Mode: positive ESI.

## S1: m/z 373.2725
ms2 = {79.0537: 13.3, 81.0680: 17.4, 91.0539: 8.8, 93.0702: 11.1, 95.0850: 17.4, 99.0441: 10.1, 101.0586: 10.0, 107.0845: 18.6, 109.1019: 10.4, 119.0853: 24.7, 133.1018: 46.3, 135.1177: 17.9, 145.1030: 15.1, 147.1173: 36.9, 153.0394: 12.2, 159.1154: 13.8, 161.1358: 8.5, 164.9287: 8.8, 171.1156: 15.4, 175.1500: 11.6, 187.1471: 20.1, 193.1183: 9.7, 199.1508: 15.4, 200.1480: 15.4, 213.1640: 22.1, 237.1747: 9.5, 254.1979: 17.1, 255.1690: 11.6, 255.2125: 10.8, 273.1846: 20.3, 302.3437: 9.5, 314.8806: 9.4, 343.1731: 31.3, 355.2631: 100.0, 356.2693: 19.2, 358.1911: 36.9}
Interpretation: Ion formula C24H37O3+; adduct and structure open. Likely class: Steroids and steroid derivatives. It comes off at 5.7 min.
Fragment ions: 79.0537 = C6H7+ | 91.0539 = C7H7+ | 93.0702 = C7H9+ | 95.0850 = C7H11+ | 99.0441 = C5H7O2+ | 101.0586 = C5H9O2+ | 107.0845 = C8H11+ | 109.1019 = C8H13+ | 119.0853 = C9H11+ | 133.1018 = C10H13+ | 135.1177 = C10H15+ | 147.1173 = C11H15+ | 171.1156 = C13H15+ | 187.1471 = C14H19+ | 213.1640 = C16H21+ | 273.1846 = C18H25O2+ | 355.2631 = C24H35O2+

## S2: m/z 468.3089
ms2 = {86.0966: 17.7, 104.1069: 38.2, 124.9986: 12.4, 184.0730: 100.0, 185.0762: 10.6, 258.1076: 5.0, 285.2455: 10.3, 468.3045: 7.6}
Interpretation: LPC 14:0, C22H46NO7P, [M+H]+; lysophosphatidylcholine by its class-specific fragments. The spectrum gives chain length, not branching or attachment site. It comes off at 5.5 min.
Fragment ions: 86.0966 = C5H12N+ | 104.1069 = C5H14NO+ | 184.0730 = C5H15NO4P+ | 285.2455 = C20H31N+• | 468.3045 = C22H47NO7P+ precursor

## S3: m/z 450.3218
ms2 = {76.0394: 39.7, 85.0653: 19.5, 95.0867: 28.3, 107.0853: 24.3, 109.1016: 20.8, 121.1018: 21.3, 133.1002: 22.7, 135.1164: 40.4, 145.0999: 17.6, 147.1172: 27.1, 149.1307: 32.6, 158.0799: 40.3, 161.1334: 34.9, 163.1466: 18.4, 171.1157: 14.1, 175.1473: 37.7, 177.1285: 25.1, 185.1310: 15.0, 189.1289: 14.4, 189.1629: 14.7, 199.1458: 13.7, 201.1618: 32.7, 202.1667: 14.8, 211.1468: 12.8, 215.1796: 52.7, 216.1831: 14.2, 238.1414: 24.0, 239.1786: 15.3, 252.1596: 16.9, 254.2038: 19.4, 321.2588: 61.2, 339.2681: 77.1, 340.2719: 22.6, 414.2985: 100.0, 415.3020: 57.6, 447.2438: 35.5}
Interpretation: [M+H]+ of C26H43NO5: glycodeoxycholic acid, CC(CCC(=O)NCC(=O)O)C1CCC2C3CCC4CC(O)CCC4(C)C3CC(O)C12C, or an isomer much like it. It comes off at 5.0 min.
Candidates for C26H43NO5 [M+H]+, with the chance of each: glycodeoxycholic acid, CC(CCC(=O)NCC(=O)O)C1CCC2C3CCC4CC(O)CCC4(C)C3CC(O)C12C (0.47) | Glycoursodeoxycholic acid, CC(CCC(=O)NCC(=O)O)C1CCC2C3C(O)CC4CC(O)CCC4(C)C3CCC12C (0.11) | Glycohyodeoxycholic acid, CC(CCC(=O)NCC(=O)O)C1CCC2C3CC(O)C4CC(O)CCC4(C)C3CCC12C (0.05) | none of these (0.37)
Fragment ions: 76.0394 = C2H6NO2+ | 85.0653 = C5H9O+ | 107.0853 = C8H11+ | 109.1016 = C8H13+ | 121.1018 = C9H13+ | 133.1002 = C10H13+ | 135.1164 = C10H15+ | 147.1172 = C11H15+ | 171.1157 = C13H15+ | 175.1473 = C13H19+ | 189.1629 = C14H21+ | 211.1468 = C16H19+ | 215.1796 = C16H23+ | 239.1786 = C18H23+ | 252.1596 = C14H22NO3+ | 254.2038 = C19H26+• | 321.2588 = C24H33+ | 339.2681 = C24H35O+ | 414.2985 = C26H40NO3+

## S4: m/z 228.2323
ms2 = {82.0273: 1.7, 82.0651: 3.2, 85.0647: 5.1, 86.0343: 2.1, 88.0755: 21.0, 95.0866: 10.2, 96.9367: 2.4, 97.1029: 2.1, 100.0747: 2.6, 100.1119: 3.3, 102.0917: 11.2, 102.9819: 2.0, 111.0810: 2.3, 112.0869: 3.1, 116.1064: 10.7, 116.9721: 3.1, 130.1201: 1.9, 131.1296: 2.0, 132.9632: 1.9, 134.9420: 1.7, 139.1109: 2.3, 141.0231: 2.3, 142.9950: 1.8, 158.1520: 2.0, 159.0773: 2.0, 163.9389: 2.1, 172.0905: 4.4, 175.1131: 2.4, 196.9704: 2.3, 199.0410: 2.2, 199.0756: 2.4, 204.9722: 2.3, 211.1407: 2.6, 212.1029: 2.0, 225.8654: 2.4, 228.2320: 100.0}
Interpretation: Ion formula C14H30NO+; adduct and structure open. It comes off at 6.6 min.
Candidates for C14H29NO [M+H]+, with the chance of each: Tetradecanamide, CCCCCCCCCCCCCC(N)=O (0.38) | NN-Dimethyllauramide, CCCCCCCCCCCC(=O)N(C)C (0.11) | CC(=O)NCCCCCCCCCC(C)C (in silico) (0.03) | none of these (0.48)
Fragment ions: 82.0651 = C5H8N+ | 85.0647 = C5H9O+ | 88.0755 = C4H10NO+ | 100.0747 = C5H10NO+ | 100.1119 = C6H14N+ | 102.0917 = C5H12NO+ | 111.0810 = C7H11O+ | 116.1064 = C6H14NO+ | 228.2320 = C14H30NO+ precursor

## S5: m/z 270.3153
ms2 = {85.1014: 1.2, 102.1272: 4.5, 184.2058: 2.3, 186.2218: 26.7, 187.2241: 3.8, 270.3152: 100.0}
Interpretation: Ion formula C18H40N+; adduct and structure open. Likely class: Organonitrogen compounds. It comes off at 5.4 min.
Fragment ions: 85.1014 = C6H13+ | 102.1272 = C6H16N+ | 184.2058 = C12H26N+ | 186.2218 = C12H28N+ | 270.3152 = C18H40N+ precursor

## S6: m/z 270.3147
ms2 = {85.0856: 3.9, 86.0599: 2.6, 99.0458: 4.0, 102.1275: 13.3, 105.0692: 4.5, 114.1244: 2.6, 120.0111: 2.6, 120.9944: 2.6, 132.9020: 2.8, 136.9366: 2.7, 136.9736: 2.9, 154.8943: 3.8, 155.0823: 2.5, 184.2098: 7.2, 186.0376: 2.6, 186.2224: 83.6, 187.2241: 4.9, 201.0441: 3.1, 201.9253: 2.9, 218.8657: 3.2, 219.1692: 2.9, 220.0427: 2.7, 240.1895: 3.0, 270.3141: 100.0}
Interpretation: Ion formula C18H40N+; adduct and structure open. Likely class: Organonitrogen compounds. It comes off at 5.2 min.
Fragment ions: 102.1275 = C6H16N+ | 186.2224 = C12H28N+ | 270.3141 = C18H40N+ precursor

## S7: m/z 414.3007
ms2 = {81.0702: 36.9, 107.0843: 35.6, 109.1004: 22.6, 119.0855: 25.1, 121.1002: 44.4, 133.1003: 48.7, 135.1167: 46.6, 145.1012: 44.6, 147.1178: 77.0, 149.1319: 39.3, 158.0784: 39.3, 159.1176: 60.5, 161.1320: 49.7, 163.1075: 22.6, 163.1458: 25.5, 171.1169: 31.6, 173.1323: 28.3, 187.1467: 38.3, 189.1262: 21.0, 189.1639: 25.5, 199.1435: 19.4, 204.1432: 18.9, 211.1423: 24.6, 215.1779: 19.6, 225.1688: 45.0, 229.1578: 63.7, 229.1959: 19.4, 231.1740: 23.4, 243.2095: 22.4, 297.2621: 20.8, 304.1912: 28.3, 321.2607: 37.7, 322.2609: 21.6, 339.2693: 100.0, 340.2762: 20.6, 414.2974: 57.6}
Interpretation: Ion formula C26H40NO3+; adduct and structure open. Likely class: Steroids and steroid derivatives. It comes off at 5.1 min.
Fragment ions: 81.0702 = C6H9+ | 109.1004 = C8H13+ | 119.0855 = C9H11+ | 121.1002 = C9H13+ | 133.1003 = C10H13+ | 135.1167 = C10H15+ | 145.1012 = C11H13+ | 149.1319 = C11H17+ | 159.1176 = C12H15+ | 161.1320 = C12H17+ | 171.1169 = C13H15+ | 173.1323 = C13H17+ | 189.1262 = C13H17O+ | 189.1639 = C14H21+ | 229.1578 = C16H21O+ | 229.1959 = C17H25+ | 231.1740 = C16H23O+ | 243.2095 = C18H27+ | 304.1912 = C18H26NO3+ | 339.2693 = C24H35O+ | 340.2762 = C24H36O+• | 414.2974 = C26H40NO3+ precursor

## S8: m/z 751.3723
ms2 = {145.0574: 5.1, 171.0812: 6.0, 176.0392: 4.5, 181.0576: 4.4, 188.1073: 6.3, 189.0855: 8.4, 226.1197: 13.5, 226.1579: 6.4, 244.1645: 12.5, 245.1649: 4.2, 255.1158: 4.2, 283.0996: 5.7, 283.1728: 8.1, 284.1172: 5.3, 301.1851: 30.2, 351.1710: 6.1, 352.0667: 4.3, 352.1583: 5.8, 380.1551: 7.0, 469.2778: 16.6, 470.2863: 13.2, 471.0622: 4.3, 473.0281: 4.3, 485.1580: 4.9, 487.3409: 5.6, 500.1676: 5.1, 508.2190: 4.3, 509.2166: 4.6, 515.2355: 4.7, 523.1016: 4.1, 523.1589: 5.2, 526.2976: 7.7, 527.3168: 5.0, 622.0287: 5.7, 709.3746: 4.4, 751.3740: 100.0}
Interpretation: Formula only (level 4): C41H47FN8O5, [M+H]+. It comes off at 1.8 min.
Fragment ions: 226.1579 = C16H20N+ | 244.1645 = C11H22N3O3+ | 283.0996 = C15H12FN4O+ | 283.1728 = C8H23N6O5+ | 284.1172 = C19H14N3+ | 352.0667 = C16H10N5O5+ | 380.1551 = C25H19FN3+ | 523.1016 = C26H14FN7O5+• | 523.1589 = C27H21N7O5+• | 709.3746 = C40H48FN7O4+• | 751.3740 = C41H48FN8O5+ precursor

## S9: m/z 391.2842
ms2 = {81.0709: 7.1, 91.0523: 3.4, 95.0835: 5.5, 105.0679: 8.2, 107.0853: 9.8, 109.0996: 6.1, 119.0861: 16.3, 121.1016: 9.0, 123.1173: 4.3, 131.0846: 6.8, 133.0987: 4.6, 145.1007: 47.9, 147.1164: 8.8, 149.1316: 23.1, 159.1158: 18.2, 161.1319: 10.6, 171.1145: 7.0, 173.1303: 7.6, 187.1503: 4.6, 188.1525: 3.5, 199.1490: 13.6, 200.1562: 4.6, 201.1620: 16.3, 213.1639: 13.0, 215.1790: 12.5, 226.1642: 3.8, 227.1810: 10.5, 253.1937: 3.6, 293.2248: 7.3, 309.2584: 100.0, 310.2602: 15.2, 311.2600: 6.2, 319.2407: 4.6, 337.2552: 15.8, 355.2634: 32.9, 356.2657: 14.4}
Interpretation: [M+H]+ of C24H38O4. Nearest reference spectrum 12-Ketolithocholic acid, C1(=O)CC2C(CCC3CC(O)CCC32C)C2CCC(C(C)CCC(=O)O)C12C; the fit is partial, so an isomer is as likely. It comes off at 5.5 min.
Fragment ions: 107.0853 = C8H11+ | 119.0861 = C9H11+ | 121.1016 = C9H13+ | 131.0846 = C10H11+ | 145.1007 = C11H13+ | 147.1164 = C11H15+ | 149.1316 = C11H17+ | 159.1158 = C12H15+ | 161.1319 = C12H17+ | 213.1639 = C16H21+ | 215.1790 = C16H23+ | 309.2584 = C23H33+ | 319.2407 = C24H31+ | 355.2634 = C24H35O2+

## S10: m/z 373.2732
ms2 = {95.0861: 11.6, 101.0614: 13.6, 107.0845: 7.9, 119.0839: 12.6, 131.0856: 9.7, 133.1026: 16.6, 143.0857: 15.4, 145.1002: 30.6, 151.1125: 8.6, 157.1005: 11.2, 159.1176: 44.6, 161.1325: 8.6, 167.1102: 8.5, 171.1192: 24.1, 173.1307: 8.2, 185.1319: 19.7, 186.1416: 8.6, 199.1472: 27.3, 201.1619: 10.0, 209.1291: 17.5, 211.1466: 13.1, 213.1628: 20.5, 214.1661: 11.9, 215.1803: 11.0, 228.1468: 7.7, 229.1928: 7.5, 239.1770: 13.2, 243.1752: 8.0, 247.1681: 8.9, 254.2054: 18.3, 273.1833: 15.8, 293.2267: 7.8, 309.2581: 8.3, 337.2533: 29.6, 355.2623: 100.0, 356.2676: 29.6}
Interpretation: Ion formula C24H37O3+; adduct and structure open. Likely class: Steroids and steroid derivatives. It comes off at 5.5 min.
Candidates for C24H40O5 [M+H-2H2O]+, with the chance of each: cholic acid, CC(CCC(=O)O)C1CCC2C3C(O)CC4CC(O)CCC4(C)C3CC(O)C12C (0.10) | none of these (0.90)
Fragment ions: 95.0861 = C7H11+ | 107.0845 = C8H11+ | 131.0856 = C10H11+ | 143.0857 = C11H11+ | 145.1002 = C11H13+ | 151.1125 = C10H15O+ | 157.1005 = C12H13+ | 159.1176 = C12H15+ | 161.1325 = C12H17+ | 185.1319 = C14H17+ | 199.1472 = C15H19+ | 213.1628 = C16H21+ | 215.1803 = C16H23+ | 243.1752 = C17H23O+ | 247.1681 = C16H23O2+ | 273.1833 = C18H25O2+ | 293.2267 = C22H29+ | 309.2581 = C23H33+ | 337.2533 = C24H33O+ | 355.2623 = C24H35O2+

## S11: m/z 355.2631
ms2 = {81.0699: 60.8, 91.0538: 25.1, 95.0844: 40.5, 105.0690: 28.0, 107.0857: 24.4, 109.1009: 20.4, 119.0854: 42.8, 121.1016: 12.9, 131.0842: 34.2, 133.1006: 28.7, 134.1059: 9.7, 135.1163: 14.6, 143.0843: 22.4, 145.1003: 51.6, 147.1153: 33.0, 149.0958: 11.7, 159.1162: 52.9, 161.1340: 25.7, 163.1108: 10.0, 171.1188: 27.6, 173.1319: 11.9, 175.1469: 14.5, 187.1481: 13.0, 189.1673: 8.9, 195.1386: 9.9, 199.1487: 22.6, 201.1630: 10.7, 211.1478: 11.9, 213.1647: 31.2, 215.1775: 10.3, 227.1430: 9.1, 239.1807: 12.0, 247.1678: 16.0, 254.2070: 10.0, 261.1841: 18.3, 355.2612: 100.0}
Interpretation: Ion formula C24H35O2+; adduct and structure open. Likely class: Steroids and steroid derivatives. It comes off at 5.7 min.
Fragment ions: 81.0699 = C6H9+ | 91.0538 = C7H7+ | 105.0690 = C8H9+ | 107.0857 = C8H11+ | 109.1009 = C8H13+ | 119.0854 = C9H11+ | 121.1016 = C9H13+ | 133.1006 = C10H13+ | 135.1163 = C10H15+ | 145.1003 = C11H13+ | 149.0958 = C10H13O+ | 159.1162 = C12H15+ | 163.1108 = C11H15O+ | 173.1319 = C13H17+ | 187.1481 = C14H19+ | 195.1386 = C12H19O2+ | 199.1487 = C15H19+ | 201.1630 = C15H21+ | 211.1478 = C16H19+ | 227.1430 = C16H19O+ | 247.1678 = C16H23O2+ | 261.1841 = C17H25O2+ | 355.2612 = C24H35O2+ precursor

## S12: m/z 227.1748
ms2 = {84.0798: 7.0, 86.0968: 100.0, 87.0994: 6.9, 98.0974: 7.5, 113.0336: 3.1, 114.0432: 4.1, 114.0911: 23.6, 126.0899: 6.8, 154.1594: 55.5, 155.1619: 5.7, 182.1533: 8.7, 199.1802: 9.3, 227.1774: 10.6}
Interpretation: C12H23N2O2+; most likely C12H22N2O2 as [M+H]+. No structure assigned. Likely class: Carboxylic acids and derivatives. It comes off at 3.2 min.
Candidates for C12H22N2O2 [M+H]+, with the chance of each: Cyclo(L-leucyl-leucyl), CC(C)CC1NC(=O)C(CC(C)C)NC1=O (0.51) | Cyclo-(Leu-Ile), CCC(C)C1N=C(O)C(CC(C)C)N=C1O (0.04) | none of these (0.45)
Fragment ions: 84.0798 = C5H10N+ | 86.0968 = C5H12N+ | 114.0911 = C6H12NO+ | 154.1594 = C10H20N+ | 182.1533 = C11H20NO+ | 199.1802 = C11H23N2O+ | 227.1774 = C12H23N2O2+ precursor

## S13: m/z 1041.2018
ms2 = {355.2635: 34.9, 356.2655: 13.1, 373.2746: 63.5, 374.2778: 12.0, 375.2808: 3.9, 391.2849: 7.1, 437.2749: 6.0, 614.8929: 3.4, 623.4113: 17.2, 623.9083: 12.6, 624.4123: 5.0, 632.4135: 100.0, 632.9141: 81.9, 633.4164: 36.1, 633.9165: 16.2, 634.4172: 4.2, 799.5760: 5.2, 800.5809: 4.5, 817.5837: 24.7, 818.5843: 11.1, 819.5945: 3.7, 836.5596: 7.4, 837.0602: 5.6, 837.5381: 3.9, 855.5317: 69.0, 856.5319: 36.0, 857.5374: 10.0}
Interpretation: Not annotated. It comes off at 4.9 min.

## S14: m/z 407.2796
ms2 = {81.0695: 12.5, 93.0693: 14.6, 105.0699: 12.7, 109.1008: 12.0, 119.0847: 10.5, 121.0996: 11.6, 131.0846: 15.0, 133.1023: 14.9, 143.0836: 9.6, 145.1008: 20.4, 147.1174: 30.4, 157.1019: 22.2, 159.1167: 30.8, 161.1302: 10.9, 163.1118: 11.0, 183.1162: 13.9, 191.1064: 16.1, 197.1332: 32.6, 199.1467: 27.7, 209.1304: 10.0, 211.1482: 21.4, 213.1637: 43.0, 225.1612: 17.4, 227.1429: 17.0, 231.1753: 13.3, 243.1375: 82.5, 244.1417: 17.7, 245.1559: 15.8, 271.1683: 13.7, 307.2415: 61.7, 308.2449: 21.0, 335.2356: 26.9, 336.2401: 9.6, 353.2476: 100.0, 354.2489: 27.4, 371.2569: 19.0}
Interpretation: Putatively 3-alpha-7-beta-12-keto (C24H38O5, [M+H]+): CC(CCC(=O)O)C1CCC2C3C(O)CC4CC(O)CCC4(C)C3CC(=O)C12C. It comes off at 4.5 min.
Fragment ions: 81.0695 = C6H9+ | 93.0693 = C7H9+ | 105.0699 = C8H9+ | 109.1008 = C8H13+ | 119.0847 = C9H11+ | 131.0846 = C10H11+ | 145.1008 = C11H13+ | 147.1174 = C11H15+ | 157.1019 = C12H13+ | 159.1167 = C12H15+ | 163.1118 = C11H15O+ | 183.1162 = C14H15+ | 191.1064 = C12H15O2+ | 197.1332 = C15H17+ | 211.1482 = C16H19+ | 213.1637 = C16H21+ | 231.1753 = C16H23O+ | 307.2415 = C23H31+ | 335.2356 = C24H31O+ | 353.2476 = C24H33O2+ | 371.2569 = C24H35O3+

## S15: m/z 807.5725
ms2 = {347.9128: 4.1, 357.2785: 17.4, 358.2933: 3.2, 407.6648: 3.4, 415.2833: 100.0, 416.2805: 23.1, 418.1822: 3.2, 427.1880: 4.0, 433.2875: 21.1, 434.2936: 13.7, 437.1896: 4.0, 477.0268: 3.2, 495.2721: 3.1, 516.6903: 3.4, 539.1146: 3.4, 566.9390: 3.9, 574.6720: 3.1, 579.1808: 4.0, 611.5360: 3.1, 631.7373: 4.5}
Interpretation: Ion formula C48H80NaO8+; adduct and structure open. Likely class: Steroids and steroid derivatives. It comes off at 5.9 min.
Fragment ions: 357.2785 = C24H37O2+

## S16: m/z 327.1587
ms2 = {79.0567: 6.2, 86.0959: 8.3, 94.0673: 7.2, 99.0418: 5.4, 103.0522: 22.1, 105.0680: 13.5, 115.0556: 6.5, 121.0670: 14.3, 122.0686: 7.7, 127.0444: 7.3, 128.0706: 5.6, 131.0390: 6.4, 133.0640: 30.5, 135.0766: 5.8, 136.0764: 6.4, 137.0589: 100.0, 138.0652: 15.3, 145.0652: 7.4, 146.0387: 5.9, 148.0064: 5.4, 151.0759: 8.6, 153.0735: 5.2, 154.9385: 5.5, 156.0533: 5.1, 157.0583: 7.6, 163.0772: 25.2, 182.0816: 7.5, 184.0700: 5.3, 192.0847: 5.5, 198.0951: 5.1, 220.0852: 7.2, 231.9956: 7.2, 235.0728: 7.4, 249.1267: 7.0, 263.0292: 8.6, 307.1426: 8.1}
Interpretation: Ion formula C20H23O4+; adduct and structure open. It comes off at 3.1 min.
Candidates for C20H26O6 [M+H-2H2O]+, with the chance of each: Secoisolariciresinol, COc1cc(CC(CO)C(CO)Cc2ccc(O)c(OC)c2)ccc1O (0.28) | none of these (0.72)
Fragment ions: 133.0640 = C9H9O+ | 137.0589 = C8H9O2+ | 145.0652 = C10H9O+ | 151.0759 = C9H11O2+ | 249.1267 = C18H17O+

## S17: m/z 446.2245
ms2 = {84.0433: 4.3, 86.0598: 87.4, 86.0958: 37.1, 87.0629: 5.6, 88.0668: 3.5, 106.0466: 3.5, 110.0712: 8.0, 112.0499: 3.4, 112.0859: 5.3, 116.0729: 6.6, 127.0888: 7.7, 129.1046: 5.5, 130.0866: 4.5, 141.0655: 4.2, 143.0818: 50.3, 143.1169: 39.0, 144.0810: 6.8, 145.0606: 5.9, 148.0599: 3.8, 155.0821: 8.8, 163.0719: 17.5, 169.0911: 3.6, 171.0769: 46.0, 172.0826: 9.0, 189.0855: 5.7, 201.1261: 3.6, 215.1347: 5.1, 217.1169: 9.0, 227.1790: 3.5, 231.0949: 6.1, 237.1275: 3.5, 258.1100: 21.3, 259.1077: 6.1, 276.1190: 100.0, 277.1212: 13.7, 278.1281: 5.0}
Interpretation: C18H32N5O8+; most likely C18H31N5O8 as [M+H]+. No structure assigned. It comes off at 1.8 min.
Candidates for C18H31N5O8 [M+H]+, with the chance of each: CC(C)CC(NC(=O)CN)C(=O)N1CC(O)CC1C(=O)NCC(=O)NC(CO)C(=O)O (in silico) (0.07) | CCC(C)C(NC(=O)CN)C(=O)N1CC(O)CC1C(=O)NCC(=O)NC(CO)C(=O)O (in silico) (0.04) | none of these (0.89)
Fragment ions: 86.0598 = C4H8NO+ | 86.0958 = C5H12N+ | 110.0712 = C5H8N3+ | 112.0859 = C5H10N3+ | 130.0866 = C6H12NO2+ | 141.0655 = C6H9N2O2+ | 143.0818 = C6H11N2O2+ | 143.1169 = C7H15N2O+ | 144.0810 = C10H10N+ | 145.0606 = C5H9N2O3+ | 155.0821 = C7H11N2O2+ | 163.0719 = C5H11N2O4+ | 171.0769 = C7H11N2O3+ | 258.1100 = C12H18O6+• | 276.1190 = C10H18N3O6+

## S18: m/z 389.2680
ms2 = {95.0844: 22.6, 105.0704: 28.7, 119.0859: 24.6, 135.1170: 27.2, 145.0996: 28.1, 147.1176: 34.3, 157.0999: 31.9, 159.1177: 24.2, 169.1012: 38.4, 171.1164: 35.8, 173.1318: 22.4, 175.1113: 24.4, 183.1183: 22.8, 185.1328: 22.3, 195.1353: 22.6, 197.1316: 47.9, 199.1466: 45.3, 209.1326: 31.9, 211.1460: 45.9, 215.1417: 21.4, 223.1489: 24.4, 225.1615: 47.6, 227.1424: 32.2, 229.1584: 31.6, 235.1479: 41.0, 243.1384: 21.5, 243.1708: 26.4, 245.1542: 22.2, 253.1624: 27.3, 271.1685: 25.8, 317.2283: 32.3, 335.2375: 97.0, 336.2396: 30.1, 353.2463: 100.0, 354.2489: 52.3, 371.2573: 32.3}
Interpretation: Ion formula C24H37O4+; adduct and structure open. It comes off at 4.4 min.
Fragment ions: 95.0844 = C7H11+ | 105.0704 = C8H9+ | 119.0859 = C9H11+ | 135.1170 = C10H15+ | 147.1176 = C11H15+ | 169.1012 = C13H13+ | 171.1164 = C13H15+ | 173.1318 = C13H17+ | 175.1113 = C12H15O+ | 185.1328 = C14H17+ | 197.1316 = C15H17+ | 209.1326 = C16H17+ | 215.1417 = C15H19O+ | 227.1424 = C16H19O+ | 229.1584 = C16H21O+ | 243.1384 = C16H19O2+ | 245.1542 = C16H21O2+ | 271.1685 = C18H23O2+ | 335.2375 = C24H31O+ | 353.2463 = C24H33O2+ | 371.2573 = C24H35O3+

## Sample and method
Mass spectrometer: maXis
Study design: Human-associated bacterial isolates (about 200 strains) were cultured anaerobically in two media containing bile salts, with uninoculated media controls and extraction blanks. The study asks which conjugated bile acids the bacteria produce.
Run details: method: polar C18 reverse phase, positive ESI, maXis Q-ToF; time: 72 h anaerobic incubation; extract: methanol; run type: medium control
Project: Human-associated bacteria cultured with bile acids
